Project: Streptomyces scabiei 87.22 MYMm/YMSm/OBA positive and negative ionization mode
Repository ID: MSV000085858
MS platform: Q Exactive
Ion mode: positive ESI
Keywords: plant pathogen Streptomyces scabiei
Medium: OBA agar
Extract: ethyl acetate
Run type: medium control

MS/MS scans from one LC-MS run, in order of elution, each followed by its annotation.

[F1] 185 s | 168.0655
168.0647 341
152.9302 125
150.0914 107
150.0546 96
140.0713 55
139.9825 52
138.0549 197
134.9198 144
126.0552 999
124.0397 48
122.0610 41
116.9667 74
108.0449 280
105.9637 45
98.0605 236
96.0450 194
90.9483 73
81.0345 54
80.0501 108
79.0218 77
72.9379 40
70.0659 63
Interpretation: The ion is C8H10NO3+.
Peaks:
70.0659 C4H8N+ (loss of C4H2O3)
80.0501 C5H6N+ (loss of C3H4O3)
81.0345 C5H5O+ (loss of C3H5NO2)
96.0450 C5H6NO+ (loss of C3H4O2)
98.0605 C5H8NO+ (loss of C3H2O2)
108.0449 C6H6NO+ (loss of C2H4O2)
122.0610 C7H8NO+ (loss of CH2O2)
124.0397 C6H6NO2+ (loss of C2H4O)
126.0552 C6H8NO2+ (loss of C2H2O)
138.0549 C7H8NO2+ (loss of CH2O)
140.0713 C7H10NO2+ (loss of CO)
150.0546 C8H8NO2+ (loss of H2O)
168.0647 precursor

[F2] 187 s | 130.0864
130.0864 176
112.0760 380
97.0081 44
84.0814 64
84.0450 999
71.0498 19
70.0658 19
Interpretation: The ion is C6H12NO2+.
Chance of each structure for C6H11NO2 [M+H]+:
vigabatrin, C=CC(N)CCC(=O)O, p=16%
5-hydroxy-3-iminohexan-2-one, CC(=O)C(=N)CC(C)O, p=5%
not listed, p=79%
Peaks:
84.0450 C4H6NO+ (loss of C2H6O)
84.0814 C5H10N+ (loss of CH2O2)
112.0760 C6H10NO+ (loss of H2O)
130.0864 precursor

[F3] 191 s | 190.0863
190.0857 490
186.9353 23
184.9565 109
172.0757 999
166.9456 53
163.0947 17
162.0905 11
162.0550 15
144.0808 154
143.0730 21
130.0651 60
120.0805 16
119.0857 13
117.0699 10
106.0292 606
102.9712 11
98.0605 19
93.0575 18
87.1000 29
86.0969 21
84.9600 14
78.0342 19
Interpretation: The ion is C11H12NO2+.
Peaks:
106.0292 C6H4NO+ (loss of C5H8O)
130.0651 C9H8N+ (loss of C2H4O2)
144.0808 C10H10N+ (loss of CH2O2)
172.0757 C11H10NO+ (loss of H2O)
190.0857 precursor

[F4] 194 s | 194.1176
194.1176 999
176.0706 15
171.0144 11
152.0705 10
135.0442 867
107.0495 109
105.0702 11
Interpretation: The ion is C11H16NO2+.
Peaks:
107.0495 C7H7O+ (loss of C4H9NO)
135.0442 C8H7O2+ (loss of C3H9N)
194.1176 precursor

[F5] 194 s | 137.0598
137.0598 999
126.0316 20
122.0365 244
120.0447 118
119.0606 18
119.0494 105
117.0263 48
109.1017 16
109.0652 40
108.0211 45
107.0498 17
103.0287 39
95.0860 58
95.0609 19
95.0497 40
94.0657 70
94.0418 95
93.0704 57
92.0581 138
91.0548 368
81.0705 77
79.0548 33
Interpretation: C8H9O2+; most likely C8H8O2 as [M+H]+. No structure assigned.
Chance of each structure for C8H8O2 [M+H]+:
Phenylacetic acid, O=C(O)Cc1ccccc1, p=26%
3-(3-methylfuran-2-yl)prop-2-enal, Cc1ccoc1C=CC=O, p=7%
Benzyl formate, O=COCc1ccccc1, p=6%
not listed, p=61%
Peaks:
79.0548 C6H7+ (loss of C2H2O2)
81.0705 C6H9+ (loss of C2O2)
91.0548 C7H7+ (loss of CH2O2)
93.0704 C7H9+ (loss of CO2)
94.0418 C6H6O+•
95.0497 C6H7O+ (loss of C2H2O)
107.0498 C7H7O+ (loss of CH2O)
108.0211 C6H4O2+•
109.0652 C7H9O+ (loss of CO)
119.0494 C8H7O+ (loss of H2O)
122.0365 C7H6O2+•
137.0598 precursor

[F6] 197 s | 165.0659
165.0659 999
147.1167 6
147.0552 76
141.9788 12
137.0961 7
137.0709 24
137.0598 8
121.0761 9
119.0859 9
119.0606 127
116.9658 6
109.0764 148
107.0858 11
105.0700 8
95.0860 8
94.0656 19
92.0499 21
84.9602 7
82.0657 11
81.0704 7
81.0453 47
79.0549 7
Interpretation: The ion is C8H9N2O2+.
Peaks:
79.0549 C6H7+ (loss of C2H2N2O2)
81.0453 C4H5N2+ (loss of C4H4O2)
81.0704 C6H9+ (loss of C2N2O2)
82.0657 C5H8N+ (loss of C3HNO2)
92.0499 C6H6N+ (loss of C2H3NO2)
94.0656 C6H8N+ (loss of C2HNO2)
109.0764 C6H9N2+ (loss of C2O2)
119.0606 C7H7N2+ (loss of CH2O2)
121.0761 C7H9N2+ (loss of CO2)
137.0709 C7H9N2O+ (loss of CO)
147.0552 C8H7N2O+ (loss of H2O)
165.0659 precursor

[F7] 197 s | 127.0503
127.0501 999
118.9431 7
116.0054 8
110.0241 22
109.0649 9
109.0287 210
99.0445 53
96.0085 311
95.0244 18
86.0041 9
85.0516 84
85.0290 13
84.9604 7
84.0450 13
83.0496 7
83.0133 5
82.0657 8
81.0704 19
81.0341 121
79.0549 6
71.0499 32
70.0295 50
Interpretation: C5H7N2O2+; most likely C5H6N2O2 as [M+H]+. No structure assigned.
Chance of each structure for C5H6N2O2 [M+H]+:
2-hydroxy-3-methylpyrimidin-4-one, Cn1c(=O)cc[nH]c1=O, p=38%
not listed, p=62%
Peaks:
70.0295 C3H4NO+ (loss of C2H3NO)
71.0499 C4H7O+ (loss of CN2O)
84.0450 C4H6NO+ (loss of HNCO)
85.0290 C4H5O2+ (loss of CH2N2)
95.0244 C4H3N2O+ (loss of CH4O)
96.0085 C4H2NO2+ (loss of CH5N)
110.0241 C5H4NO2+ (loss of NH3)
127.0501 precursor

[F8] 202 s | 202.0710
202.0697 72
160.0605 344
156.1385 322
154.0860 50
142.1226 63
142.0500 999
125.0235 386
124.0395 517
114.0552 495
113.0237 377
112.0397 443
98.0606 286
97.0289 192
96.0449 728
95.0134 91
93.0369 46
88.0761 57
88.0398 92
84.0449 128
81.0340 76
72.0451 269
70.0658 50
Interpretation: The ion is C8H12NO5+.
Peaks:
70.0658 C4H8N+
72.0451 C3H6NO+
81.0340 C5H5O+
84.0449 C4H6NO+
88.0398 C3H6NO2+
88.0761 C4H10NO+
95.0134 C5H3O2+
96.0449 C5H6NO+
97.0289 C5H5O2+
98.0606 C5H8NO+
112.0397 C5H6NO2+ (loss of C3H6O3)
113.0237 C5H5O3+ (loss of C3H7NO2)
114.0552 C5H8NO2+ (loss of C3H4O3)
124.0395 C6H6NO2+ (loss of C2H6O3)
125.0235 C6H5O3+ (loss of C2H7NO2)
142.0500 C6H8NO3+ (loss of C2H4O2)
160.0605 C6H10NO4+ (loss of C2H2O)
202.0697 precursor

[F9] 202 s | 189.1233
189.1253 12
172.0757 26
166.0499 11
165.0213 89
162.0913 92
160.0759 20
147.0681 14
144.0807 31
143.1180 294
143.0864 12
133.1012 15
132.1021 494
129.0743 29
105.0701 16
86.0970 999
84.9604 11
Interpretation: C8H17N2O3+; most likely C8H16N2O3 as [M+H]+. No structure assigned. Likely class: Carboxylic acids and derivatives.
Chance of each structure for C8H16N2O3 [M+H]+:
Gly-Ile, CCC(C)C(NC(=O)CN)C(=O)O, p=15%
Gly-Leu, CC(C)CC(NC(=O)CN)C(=O)O, p=12%
not listed, p=73%
Peaks:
86.0970 C5H12N+
132.1021 C6H14NO2+ (loss of C2H3NO)
143.1180 C7H15N2O+ (loss of CH2O2)
189.1253 precursor

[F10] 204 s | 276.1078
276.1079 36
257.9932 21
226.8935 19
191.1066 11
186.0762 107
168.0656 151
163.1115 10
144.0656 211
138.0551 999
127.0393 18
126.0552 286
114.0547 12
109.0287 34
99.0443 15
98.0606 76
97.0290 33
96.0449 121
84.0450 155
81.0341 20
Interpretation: The ion is C11H18NO7+. Likely class: Organooxygen compounds.
Peaks:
84.0450 C4H6NO+
96.0449 C5H6NO+
98.0606 C5H8NO+
126.0552 C6H8NO2+
138.0551 C7H8NO2+
144.0656 C6H10NO3+
168.0656 C8H10NO3+
186.0762 C8H12NO4+ (loss of C3H6O3)
276.1079 precursor

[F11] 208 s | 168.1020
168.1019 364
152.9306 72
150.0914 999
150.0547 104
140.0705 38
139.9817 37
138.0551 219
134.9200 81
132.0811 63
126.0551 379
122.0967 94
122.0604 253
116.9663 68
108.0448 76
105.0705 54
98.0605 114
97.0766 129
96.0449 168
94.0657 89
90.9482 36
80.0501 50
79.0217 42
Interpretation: C9H14NO2+; most likely C9H13NO2 as [M+H]+. No structure assigned.
Peaks:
80.0501 C5H6N+ (loss of C4H8O2)
94.0657 C6H8N+ (loss of C3H6O2)
96.0449 C5H6NO+ (loss of C4H8O)
98.0605 C5H8NO+ (loss of C4H6O)
105.0705 C8H9+ (loss of CH5NO2)
108.0448 C6H6NO+ (loss of C3H8O)
122.0604 C7H8NO+ (loss of C2H6O)
122.0967 C8H12N+ (loss of CH2O2)
126.0551 C6H8NO2+ (loss of C3H6)
132.0811 C9H10N+ (loss of 2 H2O)
138.0551 C7H8NO2+ (loss of C2H6)
150.0914 C9H12NO+ (loss of H2O)
168.1019 precursor

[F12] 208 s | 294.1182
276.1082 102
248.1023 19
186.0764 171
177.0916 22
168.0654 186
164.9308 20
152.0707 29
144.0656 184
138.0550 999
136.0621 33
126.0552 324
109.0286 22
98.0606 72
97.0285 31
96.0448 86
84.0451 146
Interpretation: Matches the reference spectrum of N-Acetylmuramic Acid. Formula C11H19NO8, ion [M+H]+, structure CC(O)=NC1C(O)OC(CO)C(O)C1OC(C)C(=O)O. Compound class: Organic oxygen compounds / Organooxygen compounds.
Peaks:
84.0451 C4H6NO+
96.0448 C5H6NO+
97.0285 C5H5O2+
98.0606 C5H8NO+
109.0286 C6H5O2+
126.0552 C6H8NO2+
138.0550 C7H8NO2+
144.0656 C6H10NO3+
168.0654 C8H10NO3+
186.0764 C8H12NO4+
276.1082 C11H18NO7+ (loss of H2O)

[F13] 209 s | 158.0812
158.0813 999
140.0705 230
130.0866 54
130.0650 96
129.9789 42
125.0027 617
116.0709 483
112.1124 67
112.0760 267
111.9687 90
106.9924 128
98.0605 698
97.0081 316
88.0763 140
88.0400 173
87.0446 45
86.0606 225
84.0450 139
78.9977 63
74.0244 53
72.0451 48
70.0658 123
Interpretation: The ion is C7H12NO3+.
Peaks:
70.0658 C4H8N+ (loss of C3H4O3)
72.0451 C3H6NO+ (loss of C4H6O2)
74.0244 C2H4NO2+ (loss of C5H8O)
84.0450 C4H6NO+ (loss of C3H6O2)
86.0606 C4H8NO+ (loss of C3H4O2)
87.0446 C4H7O2+ (loss of C3H5NO)
88.0400 C3H6NO2+ (loss of C4H6O)
88.0763 C4H10NO+ (loss of C3H2O2)
98.0605 C5H8NO+ (loss of C2H4O2)
112.0760 C6H10NO+ (loss of CH2O2)
116.0709 C5H10NO2+ (loss of C2H2O)
130.0866 C6H12NO2+ (loss of CO)
140.0705 C7H10NO2+ (loss of H2O)
158.0813 precursor

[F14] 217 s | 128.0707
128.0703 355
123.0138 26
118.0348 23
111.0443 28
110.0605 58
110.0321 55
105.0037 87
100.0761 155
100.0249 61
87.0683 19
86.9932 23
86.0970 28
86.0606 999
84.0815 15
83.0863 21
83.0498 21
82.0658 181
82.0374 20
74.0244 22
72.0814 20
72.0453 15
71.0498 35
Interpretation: The ion is C6H10NO2+.
Peaks:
82.0658 C5H8N+ (loss of CH2O2)
86.0606 C4H8NO+ (loss of C2H2O)
100.0761 C5H10NO+ (loss of CO)
110.0605 C6H8NO+ (loss of H2O)
128.0703 precursor

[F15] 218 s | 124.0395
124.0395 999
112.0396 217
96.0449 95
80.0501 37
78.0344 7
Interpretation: The ion is C6H6NO2+.
Peaks:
80.0501 C5H6N+ (loss of CO2)
96.0449 C5H6NO+ (loss of CO)
124.0395 precursor

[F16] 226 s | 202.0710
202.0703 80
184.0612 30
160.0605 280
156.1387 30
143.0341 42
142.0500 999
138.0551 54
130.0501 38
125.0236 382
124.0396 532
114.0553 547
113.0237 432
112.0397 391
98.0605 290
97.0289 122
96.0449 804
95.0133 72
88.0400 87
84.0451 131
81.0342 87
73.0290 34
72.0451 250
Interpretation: The ion is C8H12NO5+.
Peaks:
72.0451 C3H6NO+
81.0342 C5H5O+
84.0451 C4H6NO+
88.0400 C3H6NO2+
95.0133 C5H3O2+
96.0449 C5H6NO+
97.0289 C5H5O2+
98.0605 C5H8NO+
112.0397 C5H6NO2+ (loss of C3H6O3)
113.0237 C5H5O3+ (loss of C3H7NO2)
114.0553 C5H8NO2+ (loss of C3H4O3)
124.0396 C6H6NO2+ (loss of C2H6O3)
125.0236 C6H5O3+ (loss of C2H7NO2)
138.0551 C7H8NO2+ (loss of CH2O2 + H2O)
142.0500 C6H8NO3+ (loss of C2H4O2)
143.0341 C6H7O4+ (loss of C2H5NO)
160.0605 C6H10NO4+ (loss of C2H2O)
202.0703 precursor

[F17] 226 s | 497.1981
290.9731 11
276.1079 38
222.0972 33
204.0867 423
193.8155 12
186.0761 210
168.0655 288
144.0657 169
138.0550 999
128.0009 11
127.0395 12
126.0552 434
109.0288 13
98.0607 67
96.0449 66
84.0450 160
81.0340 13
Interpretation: Neutral formula C19H32N2O13 ([M+H]+); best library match (NAG)(NAM)-None, SMILES CC(=O)NC1C(OC2C(CO)OC(O)C(NC(C)=O)C2OC(C)C(=O)O)OC(CO)C(O)C1O. A positional isomer or stereoisomer could give the same spectrum. Compound class: Organic oxygen compounds > Organooxygen compounds.
Peaks:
84.0450 C4H6NO+
98.0607 C5H8NO+
126.0552 C6H8NO2+
138.0550 C7H8NO2+
144.0657 C6H10NO3+
168.0655 C8H10NO3+
186.0761 C8H12NO4+
204.0867 C8H14NO5+ HexNAc oxonium
276.1079 C11H18NO7+ (*C1C(CO)OC(O)C(NC(C)=O)C1OC(C)C(=O)O)

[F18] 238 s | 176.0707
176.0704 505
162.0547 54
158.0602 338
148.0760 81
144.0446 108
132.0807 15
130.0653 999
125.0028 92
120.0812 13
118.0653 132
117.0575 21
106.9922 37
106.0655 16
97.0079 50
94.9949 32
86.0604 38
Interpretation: C10H10NO2+; most likely C10H9NO2 as [M+H]+. No structure assigned.
Peaks:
118.0653 C8H8N+ (loss of C2H2O2)
130.0653 C9H8N+ (loss of CH2O2)
144.0446 C9H6NO+ (loss of CH4O)
148.0760 C9H10NO+ (loss of CO)
158.0602 C10H8NO+ (loss of H2O)
162.0547 C9H8NO2+ (loss of CH2)
176.0704 precursor

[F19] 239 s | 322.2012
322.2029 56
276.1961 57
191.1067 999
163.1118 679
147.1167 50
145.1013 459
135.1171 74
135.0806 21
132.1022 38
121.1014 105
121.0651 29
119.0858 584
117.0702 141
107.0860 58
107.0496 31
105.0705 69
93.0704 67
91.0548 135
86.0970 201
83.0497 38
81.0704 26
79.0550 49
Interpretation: Putatively CFA-L-isoleucine (C18H27NO4, [M+H]+): CCC1C=C(C(=O)NC(C(=O)O)C(C)CC)C2CCC(=O)C2C1 Alternative with the same formula: CCC1CC2C(=O)CCC2C(C(=O)N=C(C(=O)O)C(C)CC)C1. Compound class: Organic acids and derivatives / Carboxylic acids and derivatives.
Peaks:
79.0550 C6H7+
81.0704 C6H9+
83.0497 C5H7O+
86.0970 C5H12N+
91.0548 C7H7+
93.0704 C7H9+
105.0705 C8H9+
107.0496 C7H7O+
107.0860 C8H11+
117.0702 C9H9+
119.0858 C9H11+
121.0651 C8H9O+
121.1014 C9H13+
132.1022 C6H14NO2+
135.0806 C9H11O+
135.1171 C10H15+
145.1013 C11H13+
147.1167 C11H15+
163.1118 C11H15O+
191.1067 C12H15O2+
276.1961 C17H26NO2+ (loss of CH2O2)
322.2029 precursor

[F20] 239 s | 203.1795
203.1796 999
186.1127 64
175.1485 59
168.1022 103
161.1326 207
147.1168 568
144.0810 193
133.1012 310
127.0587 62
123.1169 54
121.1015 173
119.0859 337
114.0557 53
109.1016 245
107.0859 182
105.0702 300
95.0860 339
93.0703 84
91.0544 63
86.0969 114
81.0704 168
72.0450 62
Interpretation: The ion is best explained as C15H23+.
Peaks:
81.0704 C6H9+
91.0544 C7H7+
93.0703 C7H9+
95.0860 C7H11+
105.0702 C8H9+ (loss of C7H14)
107.0859 C8H11+ (loss of C7H12)
109.1016 C8H13+ (loss of C7H10)
119.0859 C9H11+ (loss of C6H12)
121.1015 C9H13+ (loss of C6H10)
123.1169 C9H15+ (loss of C6H8)
133.1012 C10H13+ (loss of C5H10)
147.1168 C11H15+ (loss of C4H8)
161.1326 C12H17+ (loss of C3H6)
175.1485 C13H19+ (loss of C2H4)
203.1796 precursor
